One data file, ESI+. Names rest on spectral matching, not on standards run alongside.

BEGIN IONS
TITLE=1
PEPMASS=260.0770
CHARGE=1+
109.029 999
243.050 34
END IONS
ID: Tentative composition C10H14NO7+. Eluted at 2.0 min. Collision energy 30.
Peak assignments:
  109.029 C6H5O2+

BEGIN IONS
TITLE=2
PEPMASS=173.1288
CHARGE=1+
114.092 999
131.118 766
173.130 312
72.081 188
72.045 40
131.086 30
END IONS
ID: Neutral formula C8H16N2O2 ([M+H]+); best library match N-(4-acetamidobutyl)acetamide, SMILES O=C(C)NCCCCNC(C)=O. Eluted at 2.0 min. Collision energy 30.
Peak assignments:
  173.130 C8H17N2O2+ precursor
  131.118 C6H15N2O+
  114.092 C6H12NO+ (*CCCCNC(C)=O)
  72.081 C4H10N+
  72.045 C3H6NO+

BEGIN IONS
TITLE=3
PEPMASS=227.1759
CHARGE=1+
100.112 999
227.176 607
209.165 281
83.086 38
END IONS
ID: Ion formula C12H23N2O2+; adduct and structure open. Eluted at 2.1 min. Collision energy 30.
Peak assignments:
  227.176 C12H23N2O2+ precursor
  209.165 C12H21N2O+
  100.112 C6H14N+

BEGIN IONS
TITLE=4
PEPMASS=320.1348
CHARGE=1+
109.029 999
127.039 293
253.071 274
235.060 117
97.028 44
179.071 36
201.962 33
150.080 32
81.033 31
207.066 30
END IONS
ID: Ion formula C13H22NO8+; adduct and structure open. Eluted at 2.1 min. Collision energy 30.
Peak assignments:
  253.071 C12H13O6+
  235.060 C12H11O5+
  127.039 C6H7O3+
  109.029 C6H5O2+
  97.028 C5H5O2+

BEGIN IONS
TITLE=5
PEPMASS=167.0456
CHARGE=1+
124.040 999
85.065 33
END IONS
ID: Ion C7H7N2O3+, likely [M+H]+ of C7H6N2O3; structure open. Eluted at 2.2 min. Collision energy 30.
Peak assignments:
  124.040 C6H6NO2+

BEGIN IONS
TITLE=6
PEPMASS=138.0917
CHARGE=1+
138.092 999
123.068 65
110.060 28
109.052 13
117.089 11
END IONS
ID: Ion C8H12NO+, likely [M+H]+ of C8H11NO; structure open. Eluted at 2.2 min. Collision energy 30.
Peak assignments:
  138.092 C8H12NO+ precursor
  123.068 C7H9NO+•
  110.060 C6H8NO+
  109.052 C6H7NO+•
Possible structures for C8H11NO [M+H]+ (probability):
  4-(ethylamino)phenol, CCNc1ccc(O)cc1 13%
  something else 87%

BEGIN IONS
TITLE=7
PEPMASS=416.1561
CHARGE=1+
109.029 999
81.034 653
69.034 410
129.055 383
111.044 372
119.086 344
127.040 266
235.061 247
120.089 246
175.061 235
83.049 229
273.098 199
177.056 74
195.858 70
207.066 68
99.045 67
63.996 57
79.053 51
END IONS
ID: Ion formula C18H26NO10+; adduct and structure open. Eluted at 2.2 min. Collision energy 30.
Peak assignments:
  273.098 C12H17O7+
  235.061 C12H11O5+
  207.066 C11H11O4+
  175.061 C7H11O5+
  129.055 C6H9O3+
  127.040 C6H7O3+
  119.086 C9H11+
  111.044 C6H7O2+
  109.029 C6H5O2+
  99.045 C5H7O2+
  83.049 C5H7O+
  81.034 C5H5O+
  69.034 C4H5O+

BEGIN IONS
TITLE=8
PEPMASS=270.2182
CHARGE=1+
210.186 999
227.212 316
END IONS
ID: Ion C14H28N3O2+, likely [M+H]+ of C14H27N3O2; structure open. Eluted at 2.2 min. Collision energy 30.
Peak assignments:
  227.212 C13H27N2O+
  210.186 C13H24NO+

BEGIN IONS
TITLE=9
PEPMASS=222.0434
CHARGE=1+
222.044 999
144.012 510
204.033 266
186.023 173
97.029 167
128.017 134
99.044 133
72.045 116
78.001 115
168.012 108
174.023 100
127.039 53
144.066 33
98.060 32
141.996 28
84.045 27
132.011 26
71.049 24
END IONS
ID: Ion formula C7H12NO5S+; adduct and structure open. Eluted at 2.2 min. Collision energy 30.
Peak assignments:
  222.044 C7H12NO5S+ precursor
  204.033 C7H10NO4S+
  186.023 C7H8NO3S+
  174.023 C6H8NO3S+
  168.012 C7H6NO2S+
  144.066 C6H10NO3+
  144.012 C5H6NO2S+
  141.996 C5H4NO2S+
  132.011 C4H6NO2S+
  128.017 C5H6NOS+
  127.039 C6H7O3+
  99.044 C5H7O2+
  98.060 C5H8NO+
  97.029 C5H5O2+
  84.045 C4H6NO+
  78.001 CH4NOS+
  72.045 C3H6NO+
  71.049 C4H7O+

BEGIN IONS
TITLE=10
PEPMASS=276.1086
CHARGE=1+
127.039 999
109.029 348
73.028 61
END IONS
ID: Ion C11H18NO7+, likely [M+NH4]+ of C11H14O7; structure open. Eluted at 2.3 min. Collision energy 30.
Peak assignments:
  127.039 C6H7O3+
  109.029 C6H5O2+
  73.028 C3H5O2+
Possible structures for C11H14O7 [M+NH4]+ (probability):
  O=Cc1ccc(COC2OCC(O)C(O)C2O)o1 13%
  2-(2,3-dihydroxyphenoxy)oxane-3,4,5-triol, Oc1cccc(OC2OCC(O)C(O)C2O)c1O 7%
  something else 80%

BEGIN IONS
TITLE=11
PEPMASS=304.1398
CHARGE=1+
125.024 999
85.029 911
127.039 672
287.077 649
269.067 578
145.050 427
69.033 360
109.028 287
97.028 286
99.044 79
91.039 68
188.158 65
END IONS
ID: Ion C13H22NO7+, likely [M+NH4]+ of C13H18O7; structure open. Eluted at 2.3 min. Collision energy 30.
Peak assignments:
  145.050 C6H9O4+
  127.039 C6H7O3+
  125.024 C6H5O3+
  109.028 C6H5O2+
  99.044 C5H7O2+
  97.028 C5H5O2+
  91.039 C3H7O3+
  85.029 C4H5O2+
  69.033 C4H5O+

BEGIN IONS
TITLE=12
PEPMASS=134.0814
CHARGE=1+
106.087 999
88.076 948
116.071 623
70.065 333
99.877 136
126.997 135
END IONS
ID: Ion formula C5H12NO3+; adduct and structure open. Class: Carboxylic acids and derivatives. Eluted at 2.3 min. Collision energy 30.
Peak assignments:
  116.071 C5H10NO2+
  106.087 C4H12NO2+
  88.076 C4H10NO+
  70.065 C4H8N+

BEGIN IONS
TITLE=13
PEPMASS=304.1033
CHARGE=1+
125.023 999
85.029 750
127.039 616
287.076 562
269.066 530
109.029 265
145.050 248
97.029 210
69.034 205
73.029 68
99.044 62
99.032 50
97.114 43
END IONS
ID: Ion C12H18NO8+, likely [M+NH4]+ of C12H14O8; structure open. Eluted at 2.3 min. Collision energy 30.
Peak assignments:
  287.076 C12H15O8+
  269.066 C12H13O7+
  145.050 C6H9O4+
  127.039 C6H7O3+
  125.023 C6H5O3+
  109.029 C6H5O2+
  99.044 C5H7O2+
  97.029 C5H5O2+
  85.029 C4H5O2+
  73.029 C3H5O2+
  69.034 C4H5O+
Possible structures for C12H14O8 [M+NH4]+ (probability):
  O=Cc1ccc(C2OCC3OC(O)C(O)C(O)C3O2)o1 (in silico) 11%
  something else 89%

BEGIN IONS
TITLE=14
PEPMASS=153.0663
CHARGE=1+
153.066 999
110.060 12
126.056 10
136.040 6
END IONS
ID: Ion C7H9N2O2+, likely [M+H]+ of C7H8N2O2; structure open. Eluted at 2.3 min. Collision energy 30.
Peak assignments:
  153.066 C7H9N2O2+ precursor
  136.040 C7H6NO2+
  126.056 C6H8NO2+
  110.060 C6H8NO+
Possible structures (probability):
  N1-Methyl-2-pyridone-5-carboxamide, Cn1cc(C(N)=O)ccc1=O as [M+H]+ 48%
  5-hydroxy-1-methylpyridin-1-ium-3-carboxamide, C[n+]1cc(O)cc(C(N)=O)c1 as [M]+ 5%
  something else 47%

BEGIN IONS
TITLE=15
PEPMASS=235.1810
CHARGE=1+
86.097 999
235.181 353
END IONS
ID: Ion C14H23N2O+, likely [M+H]+ of C14H22N2O; structure open. Eluted at 2.3 min. Collision energy 30.
Peak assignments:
  235.181 C14H23N2O+ precursor
  86.097 C5H12N+

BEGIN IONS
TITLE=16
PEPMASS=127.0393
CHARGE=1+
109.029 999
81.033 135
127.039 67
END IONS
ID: Ion formula C6H7O3+; adduct and structure open. Eluted at 2.3 min. Collision energy 30.
Peak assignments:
  127.039 C6H7O3+ precursor
  109.029 C6H5O2+
  81.033 C5H5O+

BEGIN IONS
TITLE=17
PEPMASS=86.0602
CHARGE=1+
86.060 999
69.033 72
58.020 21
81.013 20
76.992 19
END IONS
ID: Ion formula C4H8NO+; adduct and structure open. Eluted at 2.3 min. Collision energy 30.
Peak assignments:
  86.060 C4H8NO+ precursor
  69.033 C4H5O+

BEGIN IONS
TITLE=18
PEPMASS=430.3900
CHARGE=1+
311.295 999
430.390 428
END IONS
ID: Ion formula C25H52NO4+; adduct and structure open. Eluted at 2.5 min. Collision energy 30.
Peak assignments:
  430.390 C25H52NO4+ precursor
  311.295 C20H39O2+

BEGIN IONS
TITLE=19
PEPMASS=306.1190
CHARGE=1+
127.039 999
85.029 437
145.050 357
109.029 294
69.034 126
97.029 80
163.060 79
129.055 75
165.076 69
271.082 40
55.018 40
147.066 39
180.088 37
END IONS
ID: Ion C12H20NO8+, likely [M+NH4]+ of C12H16O8; structure open. Another ion of the same compound would help confirm this. Eluted at 2.5 min. Collision energy 30.
Peak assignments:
  271.082 C12H15O7+
  165.076 C6H13O5+
  163.060 C6H11O5+
  145.050 C6H9O4+
  129.055 C6H9O3+
  127.039 C6H7O3+
  109.029 C6H5O2+
  97.029 C5H5O2+
  85.029 C4H5O2+
  69.034 C4H5O+

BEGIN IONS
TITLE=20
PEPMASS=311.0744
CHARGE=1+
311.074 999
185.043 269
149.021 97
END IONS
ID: Ion C12H16NaO8+, likely [M+Na]+ of C12H16O8; structure open. Eluted at 2.5 min. Collision energy 30.
Peak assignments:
  311.074 C12H16NaO8+ precursor
  185.043 C6H10NaO5+
  149.021 C6H6NaO3+
Possible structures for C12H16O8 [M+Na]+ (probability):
  Cc1occc(=O)c1OC1OC(CO)C(O)C(O)C1O 28%
  Glucosylisomaltol, CC(=O)c1occc1OC1OC(CO)C(O)C(O)C1O 15%
  CC(=O)c1cc(OC2OC(CO)C(O)C(O)C2O)co1 13%
  something else 44%

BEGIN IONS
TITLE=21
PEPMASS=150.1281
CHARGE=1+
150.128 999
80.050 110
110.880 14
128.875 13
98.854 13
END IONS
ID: Ion formula C10H16N+; adduct and structure open. Eluted at 2.5 min. Collision energy 30.
Peak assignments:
  150.128 C10H16N+ precursor
  80.050 C5H6N+

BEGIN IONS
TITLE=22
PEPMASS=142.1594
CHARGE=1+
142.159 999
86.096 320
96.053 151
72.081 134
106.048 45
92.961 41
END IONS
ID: Ion formula C9H20N+; adduct and structure open. Eluted at 2.7 min. Collision energy 30.
Peak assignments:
  142.159 C9H20N+ precursor
  86.096 C5H12N+
  72.081 C4H10N+

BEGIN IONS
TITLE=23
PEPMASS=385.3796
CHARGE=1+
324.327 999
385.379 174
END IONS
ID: Ion C23H49N2O2+, likely [M+H]+ of C23H48N2O2; structure open. Class: Fatty Acyls. Eluted at 2.8 min. Collision energy 30.
Peak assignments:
  385.379 C23H49N2O2+ precursor
  324.327 C21H42NO+
Possible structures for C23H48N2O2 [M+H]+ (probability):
  N,N-dimethyl-3-(octadecanoylamino)propan-1-amine oxide, CCCCCCCCCCCCCCCCCC(=O)NCCC[N+](C)(C)[O-] 44%
  CC(C)CCCCCCCCCCCCCCC(=O)NCCC[N+](C)(C)[O-] 6%
  something else 50%

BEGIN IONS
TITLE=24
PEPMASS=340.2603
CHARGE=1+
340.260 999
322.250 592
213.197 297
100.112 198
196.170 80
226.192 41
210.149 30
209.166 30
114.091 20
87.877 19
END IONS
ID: Ion C18H34N3O3+, likely [M+H]+ of C18H33N3O3; structure open. Eluted at 2.8 min. Collision energy 30.
Peak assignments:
  340.260 C18H34N3O3+ precursor
  322.250 C18H32N3O2+
  226.192 C12H24N3O+
  213.197 C12H25N2O+
  210.149 C12H20NO2+
  209.166 C12H21N2O+
  196.170 C12H22NO+
  100.112 C6H14N+
Possible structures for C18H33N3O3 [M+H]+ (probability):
  O=C1CCCCCNC(=O)CCCCC(=O)NCCCCCCN1 (in silico) 18%
  O=C1CCCCCNC(=O)CCCCCNC(=O)CCCCCN1 16%
  something else 66%

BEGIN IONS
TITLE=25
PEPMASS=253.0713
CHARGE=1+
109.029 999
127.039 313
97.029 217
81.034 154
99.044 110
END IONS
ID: Ion formula C12H13O6+; adduct and structure open. Eluted at 2.9 min. Collision energy 30.
Peak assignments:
  127.039 C6H7O3+
  109.029 C6H5O2+
  99.044 C5H7O2+
  97.029 C5H5O2+
  81.034 C5H5O+

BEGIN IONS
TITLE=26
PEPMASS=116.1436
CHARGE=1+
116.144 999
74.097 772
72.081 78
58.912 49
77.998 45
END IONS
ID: Ion C7H18N+, likely [M+H]+ of C7H17N; structure open. Eluted at 3.0 min. Collision energy 30.
Peak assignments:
  116.144 C7H18N+ precursor
  74.097 C4H12N+
  72.081 C4H10N+
Possible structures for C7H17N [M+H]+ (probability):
  CCCN(CC)CC 37%
  N-methyl-N-propylpropan-1-amine, CCCN(C)CCC 17%
  [CH2-][NH+](C)CC(C)(C)C 11%
  something else 35%

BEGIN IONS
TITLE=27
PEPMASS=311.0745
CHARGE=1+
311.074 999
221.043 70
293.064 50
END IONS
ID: Ion C12H16NaO8+, likely [M+Na]+ of C12H16O8; structure open. Eluted at 3.1 min. Collision energy 30.
Peak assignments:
  311.074 C12H16NaO8+ precursor
  293.064 C12H14NaO7+
  221.043 C9H10NaO5+

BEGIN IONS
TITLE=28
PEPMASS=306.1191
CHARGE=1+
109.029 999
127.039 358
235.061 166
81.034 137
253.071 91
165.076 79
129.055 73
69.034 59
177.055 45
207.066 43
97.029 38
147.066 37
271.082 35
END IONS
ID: Ion C12H20NO8+, likely [M+NH4]+ of C12H16O8; structure open. Eluted at 3.1 min. Collision energy 30.
Peak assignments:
  253.071 C12H13O6+
  235.061 C12H11O5+
  207.066 C11H11O4+
  177.055 C10H9O3+
  165.076 C6H13O5+
  129.055 C6H9O3+
  127.039 C6H7O3+
  109.029 C6H5O2+
  81.034 C5H5O+
  69.034 C4H5O+
Possible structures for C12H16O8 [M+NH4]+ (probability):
  O=Cc1ccc(COC2OC(CO)C(O)C(O)C2O)o1 23%
  OCc1ccc(C2OCC3OC(O)C(O)C(O)C3O2)o1 (in silico) 8%
  something else 69%

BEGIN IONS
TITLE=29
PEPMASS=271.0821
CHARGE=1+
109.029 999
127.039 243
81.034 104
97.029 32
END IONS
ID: Ion formula C12H15O7+; adduct and structure open. Class: Carboxylic acids and derivatives. Eluted at 3.1 min. Collision energy 30.
Peak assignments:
  127.039 C6H7O3+
  109.029 C6H5O2+
  81.034 C5H5O+

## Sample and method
Organism or sample type: Homo sapiens
Instrument: Thermo Q Exactive Plus Orbitrap
Run details: material: jejunum lumen supernatant; method: HILIC, positive mode; time: time point 1; factor: Time point 1
Project: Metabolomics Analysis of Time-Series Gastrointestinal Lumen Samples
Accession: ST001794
